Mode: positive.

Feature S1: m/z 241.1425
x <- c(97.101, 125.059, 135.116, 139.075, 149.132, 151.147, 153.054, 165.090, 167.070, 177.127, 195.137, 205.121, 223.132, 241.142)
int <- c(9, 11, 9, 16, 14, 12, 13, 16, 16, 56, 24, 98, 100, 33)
label <- c(NA, NA, "C10H15+ loss of C3H6O4", "C8H11O2+ loss of C5H10O2", NA, NA, NA, "C10H13O2+ loss of C3H8O2", "C9H11O3+ loss of C4H10O", "C12H17O+ loss of CH2O2 + H2O", "C12H19O2+ loss of CH2O2", "C13H17O2+ loss of 2 H2O", "C13H19O3+ loss of H2O", "C13H21O4+ (precursor)")
Interpretation: Level 3: related to the [M+H]+ ion of Loliolide, CC1(C)CC(O)CC2(C)OC(=O)C=C12, with +C2H4O (+44.0262 Da). That gives C13H20O4 ([M+H]+). Treat the relationship as a lead only. Elutes at 165 s.

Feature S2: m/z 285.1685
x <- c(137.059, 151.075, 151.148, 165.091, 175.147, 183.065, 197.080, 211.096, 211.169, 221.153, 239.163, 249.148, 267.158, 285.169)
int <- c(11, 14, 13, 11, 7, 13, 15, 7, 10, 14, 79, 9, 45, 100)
label <- c("C8H9O2+ loss of C7H16O3", "C9H11O2+ loss of C6H14O3", "C11H19+ loss of C4H6O5", "C10H13O2+ loss of C5H12O3", "C13H19+ loss of C2H6O5", "C9H11O4+ loss of C6H14O", "C10H13O4+ loss of C5H12O", "C11H15O4+ loss of C4H10O", "C13H23O2+ loss of C2H2O3", "C14H21O2+ loss of CH2O2 + H2O", "C14H23O3+ loss of CH2O2", "C15H21O3+ loss of 2 H2O", "C15H23O4+ loss of H2O", "C15H25O5+ (precursor)")
Interpretation: Ion formula C15H25O5+; adduct and structure open. (p = 0.99). Elutes at 168 s.

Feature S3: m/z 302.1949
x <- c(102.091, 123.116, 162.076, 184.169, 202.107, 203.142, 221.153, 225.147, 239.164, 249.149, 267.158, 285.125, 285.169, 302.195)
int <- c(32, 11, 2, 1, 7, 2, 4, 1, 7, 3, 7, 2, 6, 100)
label <- c(NA, "C9H15+ loss of C6H13NO5", "C6H12NO4+ loss of C9H16O", "C11H22NO+ loss of C4H6O4", "C9H16NO4+ loss of C6H12O", "C14H19O+ loss of CH9NO4", "C14H21O2+ loss of CH7NO3", "C13H21O3+ loss of C2H7NO2", "C14H23O3+ loss of CH5NO2", "C15H21O3+ loss of 2 H2O + NH3", "C15H23O4+ loss of H2O + NH3", NA, "C15H25O5+ loss of NH3", "C15H28NO5+ (precursor)")
Interpretation: Ion formula C15H28NO5+; adduct and structure open. (p = 0.98). Elutes at 169 s.

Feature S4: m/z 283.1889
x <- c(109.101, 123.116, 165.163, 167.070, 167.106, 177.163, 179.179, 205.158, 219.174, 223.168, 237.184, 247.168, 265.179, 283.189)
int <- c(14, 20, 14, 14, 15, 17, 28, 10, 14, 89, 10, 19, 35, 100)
label <- c("C8H13+ loss of C8H14O4", "C9H15+ loss of C7H12O4", "C12H21+ loss of C4H6O4", "C9H11O3+ loss of C7H16O", "C10H15O2+ loss of C6H12O2", "C13H21+ loss of C3H6O4", "C13H23+ loss of C3H4O4", "C14H21O+ loss of C2H6O3", "C15H23O+ loss of CH2O2 + H2O", "C14H23O2+ loss of C2H4O2", "C15H25O2+ loss of CH2O2", "C16H23O2+ loss of 2 H2O", "C16H25O3+ loss of H2O", "C16H27O4+ (precursor)")
Interpretation: Likely formula C16H26O4 ([M+H]+, ion C16H27O4+). (p = 0.87). Elutes at 174 s.

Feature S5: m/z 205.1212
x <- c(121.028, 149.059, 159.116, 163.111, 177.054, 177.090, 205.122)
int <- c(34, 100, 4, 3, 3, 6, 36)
label <- c("C7H5O2+ loss of C6H12", "C9H9O2+ loss of C4H8", NA, NA, NA, "C11H13O2+ loss of C2H4", "C13H17O2+ (precursor)")
Interpretation: Ion formula C13H17O2+; adduct and structure open. (p = 0.99). Elutes at 182 s.
Structure candidates for C13H16O2 [M+H]+, most likely first: 0.22 1-(4-ethoxyphenyl)-3-methylbut-2-en-1-one, CCOc1ccc(C(=O)C=C(C)C)cc1; 0.78 not listed

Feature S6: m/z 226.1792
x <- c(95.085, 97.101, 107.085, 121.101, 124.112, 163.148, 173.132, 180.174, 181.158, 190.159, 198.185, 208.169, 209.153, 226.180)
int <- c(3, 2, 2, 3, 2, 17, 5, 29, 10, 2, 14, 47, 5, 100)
label <- c("C7H11+ loss of C6H13NO2", "C7H13+ loss of C6H11NO2", "C8H11+ loss of C5H13NO2", "C9H13+ loss of C4H11NO2", NA, "C12H19+ loss of CH5NO2", "C13H17+ loss of 2 H2O + NH3", "C12H22N+ loss of CH2O2", "C12H21O+ loss of CH3NO", "C13H20N+ loss of 2 H2O", "C12H24NO+ loss of CO", "C13H22NO+ loss of H2O", "C13H21O2+ loss of NH3", "C13H24NO2+ (precursor)")
Interpretation: Ion formula C13H24NO2+; adduct and structure open. (p = 0.99). Elutes at 183 s.

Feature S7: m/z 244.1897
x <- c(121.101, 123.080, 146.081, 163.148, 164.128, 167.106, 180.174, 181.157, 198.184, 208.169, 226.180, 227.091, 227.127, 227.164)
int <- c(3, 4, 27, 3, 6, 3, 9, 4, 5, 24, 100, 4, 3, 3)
label <- c(NA, NA, "C6H12NO3+ loss of C7H14", NA, "C7H18NO3+ loss of C6H8", NA, "C12H22N+ loss of CH2O2 + H2O", NA, "C12H24NO+ loss of CH2O2", "C13H22NO+ loss of 2 H2O", "C13H24NO2+ loss of H2O", NA, NA, NA)
Interpretation: Likely formula C13H25NO3 ([M+H]+, ion C13H26NO3+). (p = 0.74). Elutes at 186 s.

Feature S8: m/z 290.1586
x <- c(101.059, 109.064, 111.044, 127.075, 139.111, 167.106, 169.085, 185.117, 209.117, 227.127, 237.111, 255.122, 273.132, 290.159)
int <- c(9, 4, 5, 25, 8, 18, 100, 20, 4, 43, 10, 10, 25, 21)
label <- c("C5H9O2+ loss of C8H15NO4", NA, "C6H7O2+ loss of C7H17NO4", "C7H11O2+ loss of C6H13NO4", "C9H15O+ loss of C4H9NO5", "C10H15O2+ loss of C3H9NO4", "C9H13O3+ loss of C4H11NO3", "C10H17O3+ loss of C3H7NO3", NA, "C12H19O4+ loss of CH5NO2", "C13H17O4+ loss of 2 H2O + NH3", "C13H19O5+ loss of H2O + NH3", "C13H21O6+ loss of NH3", "C13H24NO6+ (precursor)")
Interpretation: Likely formula C13H20O6 ([M+NH4]+, ion C13H24NO6+). (p = 0.92). Elutes at 192 s.
Structure candidates for C13H20O6 [M+NH4]+, most likely first: 0.05 6,8-dioxotridecanedioic acid, O=C(O)CCCCC(=O)CC(=O)CCCCC(=O)O; 0.03 CCC1CC(=O)OC(C)CC(=O)OC(C)CC(=O)O1; 0.03 CC(C)(CC(=O)CC(=O)CC(C)(C)C(=O)O)C(=O)O (in silico); 0.89 not listed

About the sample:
Organism or sample type: Homo sapiens
Acquired on: LTQ Orbitrap Velos
Study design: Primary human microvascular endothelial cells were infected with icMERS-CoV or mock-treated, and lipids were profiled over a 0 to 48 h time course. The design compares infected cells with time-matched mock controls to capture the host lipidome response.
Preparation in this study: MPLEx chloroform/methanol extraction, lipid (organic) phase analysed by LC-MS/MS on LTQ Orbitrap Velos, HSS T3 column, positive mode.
Sample: time: 48 h; method: lipidomics, positive mode, HSS T3 column, LTQ Orbitrap Velos; extract: MPLEx chloroform phase (lipids); material: primary human microvascular endothelial cells; treatment: mock infection
Project: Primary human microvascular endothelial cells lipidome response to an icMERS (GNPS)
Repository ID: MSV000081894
